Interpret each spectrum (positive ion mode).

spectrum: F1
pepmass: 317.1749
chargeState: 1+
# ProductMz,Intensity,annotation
317.1752,100,precursor
299.1647,41,C19H23O3+
285.1487,36,C18H21O3+
271.1696,33,C18H23O2+
257.1544,67,C17H21O2+
257.1177,43,C16H17O3+
239.1432,44,C17H19O+
225.1272,29,
211.1483,39,C16H19+
197.1331,46,C15H17+
-> Ion formula C19H25O4+; adduct and structure open. Estimated probability 1.00. RT = 9.7 min

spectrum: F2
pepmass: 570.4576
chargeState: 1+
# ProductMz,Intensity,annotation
553.4302,6,
350.9376,6,
177.1125,11,C8H17O4+
135.1173,6,C10H15+
133.0860,45,C6H13O3+
109.1017,6,C8H13+
107.0859,4,C8H11+
95.0857,5,C7H11+
89.0603,100,C4H9O2+
85.1018,17,C6H13+
-> C29H64NO9+; most likely C29H60O9 as [M+NH4]+. No structure assigned. Likely class: Organooxygen compounds. Estimated probability 0.95. RT = 11.1 min.
Candidates for C29H60O9 [M+NH4]+, with the chance of each: CCCCCCCCCCCCCOCCOCCOCCOCCOCCOCCOCCOCCO, p=0.30; CC(C)CCCCCCCCCCOCCOCCOCCOCCOCCOCCOCCOCCO, p=0.07; other, p=0.63

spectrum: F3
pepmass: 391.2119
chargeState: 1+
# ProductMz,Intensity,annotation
391.2153,11,precursor
359.1856,12,C21H27O5+
331.1912,10,C20H27O4+
327.1596,10,C20H23O4+
299.1642,15,C19H23O3+
281.1539,14,C19H21O2+
253.1600,10,C18H21O+
239.1430,10,C17H19O+
197.1329,9,C15H17+
149.0235,100,C8H5O3+
-> Ion formula C22H31O6+; adduct and structure open. Estimated probability 1.00. RT = 10.2 min

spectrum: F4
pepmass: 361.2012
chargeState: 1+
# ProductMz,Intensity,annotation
361.2014,77,precursor
329.1753,100,C20H25O4+
311.1643,38,C20H23O3+
301.1805,57,C19H25O3+
301.1443,43,C18H21O4+
283.1696,51,C19H23O2+
269.1542,44,C18H21O2+
269.1178,39,
241.1228,47,C16H17O2+
231.1378,40,
-> Ion formula C21H29O5+; adduct and structure open. Estimated probability 0.99. RT = 9.8 min

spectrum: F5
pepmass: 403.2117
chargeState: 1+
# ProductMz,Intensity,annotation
403.2121,100,precursor
385.2009,31,
371.1869,50,C22H27O5+
353.1754,30,C22H25O4+
343.1922,34,C21H27O4+
343.1531,29,
325.1806,36,C21H25O3+
311.1645,39,C20H23O3+
223.1128,30,C16H15O+
107.0861,30,C8H11+
-> Ion formula C23H31O6+; adduct and structure open. Estimated probability 1.00. RT = 9.8 min

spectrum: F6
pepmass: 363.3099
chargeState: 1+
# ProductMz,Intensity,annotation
363.3105,5,precursor
195.1229,16,C8H19O5+
177.1123,5,
151.0967,5,C6H15O4+
133.0861,35,
107.0707,4,C4H11O3+
89.0603,100,
85.1018,17,C6H13+
-> Ion formula C20H43O5+; adduct and structure open. Likely class: Organooxygen compounds. Estimated probability 1.00. RT = 10.9 min

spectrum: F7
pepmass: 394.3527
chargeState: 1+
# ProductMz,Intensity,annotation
377.3265,11,C21H45O5+
195.1228,100,C8H19O5+
177.1124,10,
151.0966,10,C6H15O4+
133.0861,54,
107.0707,7,C4H11O3+
89.0603,93,
85.1018,13,C6H13+
-> C21H48NO5+; most likely C21H44O5 as [M+NH4]+. No structure assigned. Likely class: Organooxygen compounds. Estimated probability 0.97. RT = 11.0 min.
Candidates for C21H44O5 [M+NH4]+, with the chance of each: 2-[2-[2-(2-tridecoxyethoxy)ethoxy]ethoxy]ethanol, CCCCCCCCCCCCCOCCOCCOCCOCCO, p=0.13; 2-[2-[2-(2-tridecan-7-yloxyethoxy)ethoxy]ethoxy]ethanol, CCCCCCC(CCCCCC)OCCOCCOCCOCCO, p=0.06; CCCCCCCCCCCC(C)OCCOCCOCCOCCO (in silico), p=0.04; other, p=0.77

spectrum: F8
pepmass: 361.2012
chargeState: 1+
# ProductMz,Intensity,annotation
361.2015,77,precursor
329.1753,100,C20H25O4+
301.1805,73,C19H25O3+
287.1651,41,C18H23O3+
283.1695,51,C19H23O2+
269.1542,61,C18H21O2+
241.1587,41,C17H21O+
241.1227,39,C16H17O2+
223.1484,45,C17H19+
119.0859,40,C9H11+
-> Ion formula C21H29O5+; adduct and structure open. Estimated probability 1.00. RT = 10.1 min

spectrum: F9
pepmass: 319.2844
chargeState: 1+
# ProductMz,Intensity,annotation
151.0966,23,C6H15O4+
133.0861,17,
107.0707,5,C4H11O3+
89.0603,100,
85.1018,19,C6H13+
-> Tentative: Triethylene Glycol Monododecyl Ether (C18H38O4, [M+H]+), CCCCCCCCCCCCOCCOCCOCCO, or a close isomer. Chain, branch and double-bond positions are not determined. RT = 10.9 min

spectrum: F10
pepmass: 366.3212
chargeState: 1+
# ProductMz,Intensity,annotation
349.2950,34,C19H41O5+
195.1229,37,C8H19O5+
177.1123,8,
151.0966,6,C6H15O4+
133.0861,41,
107.0708,5,C4H11O3+
89.0603,100,
85.1018,16,C6H13+
-> C19H44NO5+; most likely C19H40O5 as [M+NH4]+. No structure assigned. Likely class: Organooxygen compounds. Estimated probability 0.99. RT = 10.7 min.
Candidates for C19H40O5 [M+NH4]+, with the chance of each: 2-[2-[2-(2-undecoxyethoxy)ethoxy]ethoxy]ethanol, CCCCCCCCCCCOCCOCCOCCOCCO, p=0.49; other, p=0.51

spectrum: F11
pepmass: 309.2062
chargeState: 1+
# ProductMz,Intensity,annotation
253.1434,20,C14H21O4+
249.1849,28,C16H25O2+
221.1172,100,C13H17O3+
203.1068,13,
193.1224,21,C12H17O2+
175.1118,35,C12H15O+
165.0547,12,C9H9O3+
115.0393,90,C5H7O3+
87.0447,14,C4H7O2+
85.0290,91,C4H5O2+
-> Ion formula C18H29O4+; adduct and structure open. Estimated probability 0.97. RT = 10.3 min

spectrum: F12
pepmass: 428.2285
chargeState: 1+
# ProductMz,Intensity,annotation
379.1752,100,C20H27O7+
351.1805,72,C19H27O6+
347.1492,79,C19H23O6+
333.1700,55,C19H25O5+
319.1544,77,C18H23O5+
301.1436,56,C18H21O4+
287.1286,51,
273.1488,48,
259.1327,56,
241.1225,48,
-> C21H34NO8+; most likely C21H30O8 as [M+NH4]+. No structure assigned. Estimated probability 0.91. RT = 9.7 min

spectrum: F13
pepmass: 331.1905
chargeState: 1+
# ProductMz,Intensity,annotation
331.1904,18,precursor
313.1797,6,
299.1642,12,C19H23O3+
271.1693,12,C18H23O2+
271.1330,6,C17H19O3+
259.1330,10,C16H19O3+
257.1537,100,C17H21O2+
253.1581,6,
211.1482,6,C16H19+
105.0340,9,C7H5O+
-> Ion formula C20H27O4+; adduct and structure open. Estimated probability 1.00. RT = 10.2 min

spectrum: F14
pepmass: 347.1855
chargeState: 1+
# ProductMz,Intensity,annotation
347.1858,100,precursor
329.1751,59,C20H25O4+
315.1595,85,C19H23O4+
297.1488,53,C19H21O3+
287.1650,81,C18H23O3+
283.1698,66,C19H23O2+
269.1541,75,C18H21O2+
255.1384,67,C17H19O2+
227.1429,74,
213.1275,51,C15H17O+
-> Ion formula C20H27O5+; adduct and structure open. Estimated probability 1.00. RT = 9.8 min

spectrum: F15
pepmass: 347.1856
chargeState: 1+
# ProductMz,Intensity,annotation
347.1846,100,precursor
315.1594,73,C19H23O4+
287.1645,76,C18H23O3+
273.1484,36,
269.1540,67,C18H21O2+
255.1384,58,C17H19O2+
227.1428,62,
209.1322,38,
171.1169,36,C13H15+
157.1011,37,C12H13+
-> Ion formula C20H27O5+; adduct and structure open. Estimated probability 1.00. RT = 9.9 min

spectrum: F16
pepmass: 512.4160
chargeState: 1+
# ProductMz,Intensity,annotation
495.3885,13,
327.2015,8,C14H31O8+
301.2745,5,
257.2471,7,
177.1123,15,C8H17O4+
133.0862,58,C6H13O3+
117.0912,7,C6H13O2+
111.1173,4,C8H15+
89.0604,100,C4H9O2+
85.1019,19,C6H13+
-> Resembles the [M+NH4]+ spectrum of Polidocanol (CCCCCCCCCCCCOCCOCCOCCOCCOCCOCCOCCOCCOCCO, m/z 600.4681); the precursor differs by -C4H8O2. So [M+NH4]+ of C26H54O8. The formula is firmer than the structure. RT = 10.9 min

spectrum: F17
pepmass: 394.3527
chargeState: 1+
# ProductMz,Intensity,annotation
377.3267,37,C21H45O5+
223.1176,13,
195.1229,66,C8H19O5+
177.1124,10,
151.0966,9,C6H15O4+
133.0861,52,
117.0550,62,C5H9O3+
89.0603,100,
87.0447,6,C4H7O2+
85.1018,25,C6H13+
-> C21H48NO5+; most likely C21H44O5 as [M+NH4]+. No structure assigned. Likely class: Organooxygen compounds. Estimated probability 0.97. RT = 10.9 min.
Candidates for C21H44O5 [M+NH4]+, with the chance of each: 2-[2-[2-(2-tridecoxyethoxy)ethoxy]ethoxy]ethanol, CCCCCCCCCCCCCOCCOCCOCCOCCO, p=0.39; 2-[2-[2-[2-(11-methyldodecoxy)ethoxy]ethoxy]ethoxy]ethanol, CC(C)CCCCCCCCCCOCCOCCOCCOCCO, p=0.11; CCCCCCCCCC(C)CCOCCOCCOCCOCCO (in silico), p=0.03; other, p=0.47

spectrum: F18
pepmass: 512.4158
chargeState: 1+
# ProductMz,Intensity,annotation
327.2018,45,C14H31O8+
239.1499,5,C10H23O6+
177.1124,21,C8H17O4+
170.1176,7,C9H16NO2+
133.0862,82,C6H13O3+
95.0860,7,C7H11+
89.0604,100,C4H9O2+
87.0448,5,C4H7O2+
85.1019,12,C6H13+
81.0705,5,C6H9+
-> C26H58NO8+; most likely C26H54O8 as [M+NH4]+. No structure assigned. Likely class: Organooxygen compounds. Estimated probability 0.92. RT = 10.8 min.
Candidates for C26H54O8 [M+NH4]+, with the chance of each: Dodecylheptaglycol, CCCCCCCCCCCCOCCOCCOCCOCCOCCOCCOCCO, p=0.30; CCCCCCCCCCC(C)OCCOCCOCCOCCOCCOCCOCCO (in silico), p=0.05; other, p=0.65

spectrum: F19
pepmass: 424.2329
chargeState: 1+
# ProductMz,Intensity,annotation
407.2075,51,C22H31O7+
375.1810,100,C21H27O6+
361.2380,54,
357.1696,46,C21H25O5+
347.1857,56,C20H27O5+
343.1541,51,C20H23O5+
329.1750,49,C20H25O4+
315.1595,57,C19H23O4+
297.1490,48,C19H21O3+
255.1381,48,
-> C22H34NO7+; most likely C22H30O7 as [M+NH4]+. No structure assigned. Estimated probability 0.96. RT = 9.7 min

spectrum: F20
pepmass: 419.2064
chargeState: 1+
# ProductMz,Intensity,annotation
419.2102,100,precursor
401.1903,36,
387.1805,41,C22H27O6+
369.1693,36,
341.1752,52,C21H25O4+
327.1599,47,C20H23O4+
299.1650,43,C19H23O3+
281.1541,36,C19H21O2+
267.1379,43,
163.0746,34,
-> Ion formula C23H31O7+; adduct and structure open. Estimated probability 1.00. RT = 9.6 min

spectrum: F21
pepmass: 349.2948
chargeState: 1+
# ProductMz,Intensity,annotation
317.2077,23,
257.1539,23,
197.1330,22,
133.0861,37,
123.1171,32,C9H15+
121.1016,25,C9H13+
119.0855,24,C9H11+
89.0604,100,
85.1018,21,C6H13+
81.0705,24,C6H9+
-> C19H41O5+; most likely C19H40O5 as [M+H]+. No structure assigned. Likely class: Organooxygen compounds. Estimated probability 0.93. RT = 10.6 min.
Candidates for C19H40O5 [M+H]+, with the chance of each: 2-[2-[2-(2-undecoxyethoxy)ethoxy]ethoxy]ethanol, CCCCCCCCCCCOCCOCCOCCOCCO, p=0.27; other, p=0.73

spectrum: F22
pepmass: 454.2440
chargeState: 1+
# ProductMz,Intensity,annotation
419.2034,50,
405.1925,100,C22H29O7+
387.1810,62,C22H27O6+
377.1983,52,C21H29O6+
373.1651,72,C21H25O6+
359.1860,55,C21H27O5+
345.1705,81,C20H25O5+
327.1599,72,C20H23O4+
299.1647,63,
285.1496,53,
-> C23H36NO8+; most likely C23H32O8 as [M+NH4]+. No structure assigned. Estimated probability 0.97. RT = 9.7 min

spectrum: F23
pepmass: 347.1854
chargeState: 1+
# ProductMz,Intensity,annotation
347.1853,100,precursor
329.1750,41,C20H25O4+
315.1595,74,C19H23O4+
287.1646,66,C18H23O3+
287.1286,47,C17H19O4+
269.1540,56,C18H21O2+
255.1385,53,C17H19O2+
227.1434,50,C16H19O+
227.1072,53,C15H15O2+
171.1170,43,C13H15+
-> Ion formula C20H27O5+; adduct and structure open. Estimated probability 1.00. RT = 9.6 min

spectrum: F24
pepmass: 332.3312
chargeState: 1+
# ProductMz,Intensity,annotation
332.3313,100,precursor
240.2686,29,C16H34N+
91.0548,45,C7H7+
-> Benzyl-dimethyl-tetradecylammonium, CCCCCCCCCCCCCC[N+](C)(C)Cc1ccccc1 or a close isomer (C23H42N, [M]+). Likely class: Benzene and substituted derivatives. Estimated probability 0.96. RT = 10.4 min.
Candidates for C23H42N [M]+, with the chance of each: Benzyl-dimethyl-tetradecylammonium, CCCCCCCCCCCCCC[N+](C)(C)Cc1ccccc1, p=0.96; other, p=0.04

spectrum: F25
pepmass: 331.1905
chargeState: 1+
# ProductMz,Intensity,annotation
331.1909,100,precursor
313.1805,54,C20H25O3+
299.1289,43,
285.1855,35,C19H25O2+
271.1699,46,C18H23O2+
271.1339,87,C17H19O3+
270.2695,40,
229.1226,37,C15H17O2+
211.1118,40,C15H15O+
183.1172,33,C14H15+
-> Ion formula C20H27O4+; adduct and structure open. Estimated probability 1.00. RT = 9.7 min

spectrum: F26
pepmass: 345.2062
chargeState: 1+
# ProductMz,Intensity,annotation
345.2066,100,precursor
327.1963,47,C21H27O3+
313.1804,90,C20H25O3+
313.1436,47,
285.1855,69,C19H25O2+
285.1496,73,C18H21O3+
271.1700,74,C18H23O2+
225.1636,47,
225.1278,56,C16H17O+
183.1170,41,C14H15+
-> Ion formula C21H29O4+; adduct and structure open. Estimated probability 1.00. RT = 10.2 min

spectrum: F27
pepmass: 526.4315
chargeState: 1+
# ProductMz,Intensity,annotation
327.2016,38,C14H31O8+
177.1123,15,
133.0861,73,
89.0603,100,
-> C27H60NO8+; most likely C27H56O8 as [M+NH4]+. No structure assigned. Likely class: Organooxygen compounds. Estimated probability 0.99. RT = 11.0 min.
Candidates for C27H56O8 [M+NH4]+, with the chance of each: CCCCCCCCCCCCCOCCOCCOCCOCCOCCOCCOCCO, p=0.19; CCCCCCCCCCCC(C)OCCOCCOCCOCCOCCOCCOCCO (in silico), p=0.10; other, p=0.71

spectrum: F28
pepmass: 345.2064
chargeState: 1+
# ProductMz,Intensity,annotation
161.0810,26,C7H13O4+
153.1275,33,C10H17O+
143.0705,32,C7H11O3+
135.1171,23,C10H15+
129.0549,57,C6H9O3+
115.0758,54,C6H11O2+
111.0445,100,C6H7O2+
105.0340,22,C7H5O+
101.0603,28,C5H9O2+
83.0498,25,C5H7O+
-> Ion formula C21H29O4+; adduct and structure open. Estimated probability 0.99. RT = 10.4 min

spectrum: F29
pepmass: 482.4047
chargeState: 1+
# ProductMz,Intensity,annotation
465.3788,21,C25H53O7+
283.1752,20,C12H27O7+
271.2632,7,
177.1122,17,
133.0861,57,
89.0603,100,
85.1018,15,C6H13+
-> C25H56NO7+; most likely C25H52O7 as [M+NH4]+. No structure assigned. Likely class: Organooxygen compounds. Estimated probability 0.99. RT = 11.1 min.
Candidates for C25H52O7 [M+NH4]+, with the chance of each: CCCCCCCCCCCCCOCCOCCOCCOCCOCCOCCO, p=0.30; CC(C)CCCCCCCCCCOCCOCCOCCOCCOCCOCCO, p=0.09; other, p=0.61

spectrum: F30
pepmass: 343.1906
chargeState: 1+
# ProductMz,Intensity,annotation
343.1904,100,precursor
325.1801,32,C21H25O3+
311.1648,36,C20H23O3+
283.1695,65,C19H23O2+
283.1331,43,C18H19O3+
269.1529,32,
265.1593,36,C19H21O+
240.2323,46,
237.1642,43,C18H21+
223.1479,35,
-> Ion formula C21H27O4+; adduct and structure open. Estimated probability 1.00. RT = 10.1 min

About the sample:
Source given for the study: environmental samples
Instrument: Q Exactive
Study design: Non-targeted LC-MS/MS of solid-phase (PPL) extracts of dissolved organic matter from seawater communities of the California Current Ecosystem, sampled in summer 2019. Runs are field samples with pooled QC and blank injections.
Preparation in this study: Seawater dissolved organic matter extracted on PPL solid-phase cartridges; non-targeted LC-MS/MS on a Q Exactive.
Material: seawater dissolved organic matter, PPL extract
Extract: PPL solid-phase extraction
Setting: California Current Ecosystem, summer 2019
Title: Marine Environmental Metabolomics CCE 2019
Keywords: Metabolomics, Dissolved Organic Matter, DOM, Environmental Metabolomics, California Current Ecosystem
